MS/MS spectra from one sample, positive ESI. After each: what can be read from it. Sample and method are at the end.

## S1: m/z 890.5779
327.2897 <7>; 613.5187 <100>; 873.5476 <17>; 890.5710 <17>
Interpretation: C46H85NO13P+; most likely C46H81O13P as [M+NH4]+. No structure assigned. Retention 326 s.
Assigned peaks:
890.5710: C46H85NO13P+ precursor
873.5476: C46H82O13P+ (NH3 lost)
613.5187: C40H69O4+
327.2897: C20H39O3+

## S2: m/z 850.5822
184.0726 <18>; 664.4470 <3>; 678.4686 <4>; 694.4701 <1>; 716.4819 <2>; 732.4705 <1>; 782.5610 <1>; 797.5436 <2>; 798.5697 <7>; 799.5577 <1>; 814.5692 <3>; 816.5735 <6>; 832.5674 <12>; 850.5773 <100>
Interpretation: Unknown. Retention 226 s.

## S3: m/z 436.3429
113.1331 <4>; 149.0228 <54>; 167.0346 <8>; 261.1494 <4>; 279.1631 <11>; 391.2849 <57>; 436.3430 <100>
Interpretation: C26H46NO4+; most likely C26H42O4 as [M+NH4]+. No structure assigned. Retention 223 s.
Assigned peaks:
436.3430: C26H46NO4+ precursor
391.2849: C24H39O4+ (C2H7N lost)
167.0346: C8H7O4+
149.0228: C8H5O3+
113.1331: C8H17+

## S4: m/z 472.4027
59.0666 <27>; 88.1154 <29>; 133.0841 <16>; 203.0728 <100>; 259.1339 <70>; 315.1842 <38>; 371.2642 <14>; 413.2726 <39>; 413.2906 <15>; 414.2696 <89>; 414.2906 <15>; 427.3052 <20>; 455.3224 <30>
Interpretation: Unknown. Retention 233 s.

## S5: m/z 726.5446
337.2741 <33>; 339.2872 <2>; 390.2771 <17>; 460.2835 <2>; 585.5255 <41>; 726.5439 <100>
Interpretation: [M+H]+ of PE O-36:4, C41H76NO7P. Retention 409 s.
Assigned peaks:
726.5439: C41H77NO7P+ precursor
585.5255: C39H69O3+
460.2835: C23H43NO6P+
390.2771: C20H41NO4P+
337.2741: C21H37O3+

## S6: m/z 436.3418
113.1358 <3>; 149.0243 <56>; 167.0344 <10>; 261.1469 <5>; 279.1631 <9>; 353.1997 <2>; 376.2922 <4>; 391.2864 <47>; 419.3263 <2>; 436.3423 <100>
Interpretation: C26H46NO4+; most likely C26H42O4 as [M+NH4]+. No structure assigned. Retention 261 s.
Assigned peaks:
436.3423: C26H46NO4+ precursor
391.2864: C24H39O4+ (C2H7N lost)
167.0344: C8H7O4+
149.0243: C8H5O3+

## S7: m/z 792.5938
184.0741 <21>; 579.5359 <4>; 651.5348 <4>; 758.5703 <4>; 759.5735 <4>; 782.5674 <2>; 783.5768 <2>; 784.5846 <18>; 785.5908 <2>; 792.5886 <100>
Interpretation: Lipid: PC O-38:6 (C46H82NO7P, [M+H]+). Only the total of carbons and double bonds is known. Retention 387 s.
Assigned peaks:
792.5886: C46H83NO7P+ precursor
579.5359: C37H71O4+
184.0741: C5H15NO4P+

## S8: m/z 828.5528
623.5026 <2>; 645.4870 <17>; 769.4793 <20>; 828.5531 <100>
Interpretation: C46H80NNaO8P+; most likely C46H80NO8P as [M+Na]+. No structure assigned. Retention 365 s.
Assigned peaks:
828.5531: C46H80NNaO8P+ precursor
769.4793: C43H71NaO8P+ (C3H9N lost)

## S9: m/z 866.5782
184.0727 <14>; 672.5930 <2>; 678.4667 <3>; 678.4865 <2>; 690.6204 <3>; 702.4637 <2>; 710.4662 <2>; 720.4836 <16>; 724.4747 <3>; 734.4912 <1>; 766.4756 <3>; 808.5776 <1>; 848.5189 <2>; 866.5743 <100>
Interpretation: No annotation. Retention 211 s.

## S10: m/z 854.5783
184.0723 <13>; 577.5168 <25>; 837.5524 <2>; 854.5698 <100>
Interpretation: Lipid: PI 34:1 (C43H81O13P, [M+NH4]+). Retention 337 s.
Assigned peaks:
854.5698: C43H85NO13P+ precursor
837.5524: C43H82O13P+ (NH3 lost)

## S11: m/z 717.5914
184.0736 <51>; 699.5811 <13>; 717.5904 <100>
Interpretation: sphingomyelin; SM 35:1;O2; C40H81N2O6P; [M+H]+. Only the total of carbons and double bonds is known. Retention 346 s.
Assigned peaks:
717.5904: C40H82N2O6P+ precursor
699.5811: C40H80N2O5P+ (H2O lost)
184.0736: C5H15NO4P+

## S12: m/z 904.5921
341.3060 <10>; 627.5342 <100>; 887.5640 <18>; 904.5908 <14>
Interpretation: Lipid: PI 38:4 (C47H83O13P, [M+NH4]+). Retention 345 s.
Assigned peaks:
904.5908: C47H87NO13P+ precursor
887.5640: C47H84O13P+ (NH3 lost)
627.5342: C41H71O4+
341.3060: C21H41O3+

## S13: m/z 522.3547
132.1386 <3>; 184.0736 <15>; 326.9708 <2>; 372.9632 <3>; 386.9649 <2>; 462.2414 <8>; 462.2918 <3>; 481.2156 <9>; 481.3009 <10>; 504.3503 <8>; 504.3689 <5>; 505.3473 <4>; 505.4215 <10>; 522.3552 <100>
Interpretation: Lipid: LPC 18:1 (C26H52NO7P, [M+H]+). Retention 185 s.
Assigned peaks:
522.3552: C26H53NO7P+ precursor
184.0736: C5H15NO4P+
132.1386: C7H18NO+

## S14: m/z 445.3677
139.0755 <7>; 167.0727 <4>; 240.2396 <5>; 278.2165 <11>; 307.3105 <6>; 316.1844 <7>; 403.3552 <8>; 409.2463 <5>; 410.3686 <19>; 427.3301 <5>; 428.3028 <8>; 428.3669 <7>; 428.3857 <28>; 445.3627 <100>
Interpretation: Unassigned. Retention 289 s.

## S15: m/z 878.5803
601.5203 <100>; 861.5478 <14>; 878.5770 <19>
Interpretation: C45H85NO13P+; most likely C45H81O13P as [M+NH4]+. No structure assigned. Class: Glycerophospholipids. Retention 319 s.
Assigned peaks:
878.5770: C45H85NO13P+ precursor
861.5478: C45H82O13P+ (NH3 lost)
601.5203: C39H69O4+

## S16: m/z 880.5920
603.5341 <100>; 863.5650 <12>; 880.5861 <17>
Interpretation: C45H87NO13P+; most likely C45H83O13P as [M+NH4]+. No structure assigned. Retention 344 s.
Assigned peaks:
880.5861: C45H87NO13P+ precursor
863.5650: C45H84O13P+ (NH3 lost)
603.5341: C39H71O4+

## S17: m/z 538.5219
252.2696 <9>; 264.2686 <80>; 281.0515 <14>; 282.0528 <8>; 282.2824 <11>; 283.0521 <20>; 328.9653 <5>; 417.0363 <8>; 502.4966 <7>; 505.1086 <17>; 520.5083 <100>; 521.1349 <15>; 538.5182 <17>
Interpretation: Head-group and chain ions give ceramide: Cer 18:1;O2/16:0, C34H67NO3, [M+H]+. Retention 406 s.
Assigned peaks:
538.5182: C34H68NO3+ precursor
520.5083: C34H66NO2+ (H2O lost)
502.4966: C34H64NO+ (2 H2O lost)
264.2686: C18H34N+
252.2696: C17H34N+

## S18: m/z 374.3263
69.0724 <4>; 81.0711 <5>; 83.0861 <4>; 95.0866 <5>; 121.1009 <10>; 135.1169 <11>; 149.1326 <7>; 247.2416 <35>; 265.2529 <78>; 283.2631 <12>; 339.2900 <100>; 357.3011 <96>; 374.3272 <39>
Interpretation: [M+NH4]+ of MG 18:1, C21H40O4. Retention 174 s.
Assigned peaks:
374.3272: C21H44NO4+ precursor
357.3011: C21H41O4+ (NH3 lost)
339.2900: C21H39O3+ (H2O + NH3 lost)
283.2631: C18H35O2+ (C3H9NO2 lost)
265.2529: C18H33O+
247.2416: C18H31+
149.1326: C11H17+
135.1169: C10H15+
121.1009: C9H13+
95.0866: C7H11+
83.0861: C6H11+

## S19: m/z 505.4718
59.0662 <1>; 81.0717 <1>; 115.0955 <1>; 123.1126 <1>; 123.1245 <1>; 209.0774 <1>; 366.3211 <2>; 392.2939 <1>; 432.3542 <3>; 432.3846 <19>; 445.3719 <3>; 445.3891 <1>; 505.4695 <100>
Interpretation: Unknown. Retention 302 s.

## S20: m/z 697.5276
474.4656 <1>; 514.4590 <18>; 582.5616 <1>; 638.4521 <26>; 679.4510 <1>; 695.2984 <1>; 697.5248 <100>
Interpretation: [M+Na]+ of SM 32:1;O2, C37H75N2O6P. Retention 312 s.
Assigned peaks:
697.5248: C37H75N2NaO6P+ precursor
638.4521: C34H66NNaO6P+ (C3H9N lost)
514.4590: C32H61NNaO2+

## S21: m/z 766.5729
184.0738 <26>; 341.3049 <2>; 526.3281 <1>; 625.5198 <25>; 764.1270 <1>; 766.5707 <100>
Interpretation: Level 3: PC O-36:5 | C44H80NO7P | [M+H]+. Retention 399 s.
Assigned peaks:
766.5707: C44H81NO7P+ precursor
526.3281: C28H49NO6P+
341.3049: C21H41O3+
184.0738: C5H15NO4P+

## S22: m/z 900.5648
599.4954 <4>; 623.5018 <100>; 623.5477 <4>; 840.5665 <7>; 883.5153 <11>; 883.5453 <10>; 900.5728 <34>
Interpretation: Level 3: PI 38:6 | C47H79O13P | [M+NH4]+. Retention 304 s.

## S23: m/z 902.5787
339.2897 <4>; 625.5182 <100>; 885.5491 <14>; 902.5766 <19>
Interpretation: Lipid: PI 38:5 (C47H81O13P, [M+NH4]+). Only the total of carbons and double bonds is known. Retention 316 s.
Assigned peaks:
902.5766: C47H85NO13P+ precursor
885.5491: C47H82O13P+ (NH3 lost)
339.2897: C21H39O3+

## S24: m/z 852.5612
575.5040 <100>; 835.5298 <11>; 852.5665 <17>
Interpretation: C43H83NO13P+; most likely C43H79O13P as [M+NH4]+. No structure assigned. Class: Glycerophospholipids. Retention 303 s.
Assigned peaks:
852.5665: C43H83NO13P+ precursor
575.5040: C37H67O4+

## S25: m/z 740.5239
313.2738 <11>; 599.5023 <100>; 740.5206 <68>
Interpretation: Ion formula C41H75NO8P+; adduct and structure open. Retention 384 s.
Assigned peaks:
740.5206: C41H75NO8P+ precursor
599.5023: C39H67O4+
313.2738: C19H37O3+

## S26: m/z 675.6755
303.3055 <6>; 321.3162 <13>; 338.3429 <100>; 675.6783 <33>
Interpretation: Ion formula C44H87N2O2+; adduct and structure open. Retention 269 s.
Assigned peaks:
675.6783: C44H87N2O2+ precursor
338.3429: C22H44NO+
321.3162: C22H41O+
303.3055: C22H39+

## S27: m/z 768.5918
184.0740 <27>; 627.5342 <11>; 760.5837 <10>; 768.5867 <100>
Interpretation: Level 3: PC O-36:4 | C44H82NO7P | [M+H]+. Only the total of carbons and double bonds is known. Retention 407 s.
Assigned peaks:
768.5867: C44H83NO7P+ precursor
627.5342: C41H71O4+
184.0740: C5H15NO4P+

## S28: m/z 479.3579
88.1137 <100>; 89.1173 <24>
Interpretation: Not annotated. Retention 287 s.

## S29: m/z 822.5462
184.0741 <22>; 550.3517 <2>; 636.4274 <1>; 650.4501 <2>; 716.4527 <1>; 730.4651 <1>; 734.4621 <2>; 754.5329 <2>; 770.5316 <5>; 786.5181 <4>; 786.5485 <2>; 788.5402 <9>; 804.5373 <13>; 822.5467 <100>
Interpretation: No annotation. Retention 177 s.

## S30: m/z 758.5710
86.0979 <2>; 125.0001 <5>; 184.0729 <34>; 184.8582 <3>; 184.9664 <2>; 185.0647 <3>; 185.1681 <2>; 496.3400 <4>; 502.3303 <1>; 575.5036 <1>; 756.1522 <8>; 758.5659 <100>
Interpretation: Fragments are those of a phosphatidylcholine. Mass fits PC 34:2, C42H80NO8P, as [M+H]+. Only the total of carbons and double bonds is known. Retention 377 s.
Assigned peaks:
758.5659: C42H81NO8P+ precursor
575.5036: C37H67O4+
502.3303: C26H49NO6P+
496.3400: C24H51NO7P+
184.0729: C5H15NO4P+
125.0001: C2H6O4P+

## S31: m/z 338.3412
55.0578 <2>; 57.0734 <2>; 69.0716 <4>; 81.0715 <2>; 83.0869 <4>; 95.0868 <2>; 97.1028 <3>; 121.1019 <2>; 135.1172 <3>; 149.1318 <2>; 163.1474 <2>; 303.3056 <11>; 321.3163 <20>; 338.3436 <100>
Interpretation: Ion formula C22H44NO+; adduct and structure open. Class: Fatty Acyls. Retention 273 s.
Assigned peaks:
338.3436: C22H44NO+ precursor
321.3163: C22H41O+ (NH3 lost)
303.3056: C22H39+ (H2O + NH3 lost)
135.1172: C10H15+
121.1019: C9H13+
95.0868: C7H11+

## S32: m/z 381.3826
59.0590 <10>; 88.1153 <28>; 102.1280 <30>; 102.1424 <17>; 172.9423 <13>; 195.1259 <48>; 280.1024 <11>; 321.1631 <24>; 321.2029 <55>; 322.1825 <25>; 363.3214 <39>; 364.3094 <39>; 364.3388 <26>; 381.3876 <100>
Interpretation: Not annotated. Retention 232 s.

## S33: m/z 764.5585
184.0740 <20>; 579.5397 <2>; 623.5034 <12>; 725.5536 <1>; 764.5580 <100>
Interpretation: [M+H]+ of PC O-36:6, C44H78NO7P (rule-based lipid annotation). Retention 356 s.
Assigned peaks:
764.5580: C44H79NO7P+ precursor
725.5536: C42H78O7P+ (C2HN lost)
184.0740: C5H15NO4P+

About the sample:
Organism: Mus musculus
This injection: material: plasma; genotype: db/db; health: diabetic; enos background: +/+
Data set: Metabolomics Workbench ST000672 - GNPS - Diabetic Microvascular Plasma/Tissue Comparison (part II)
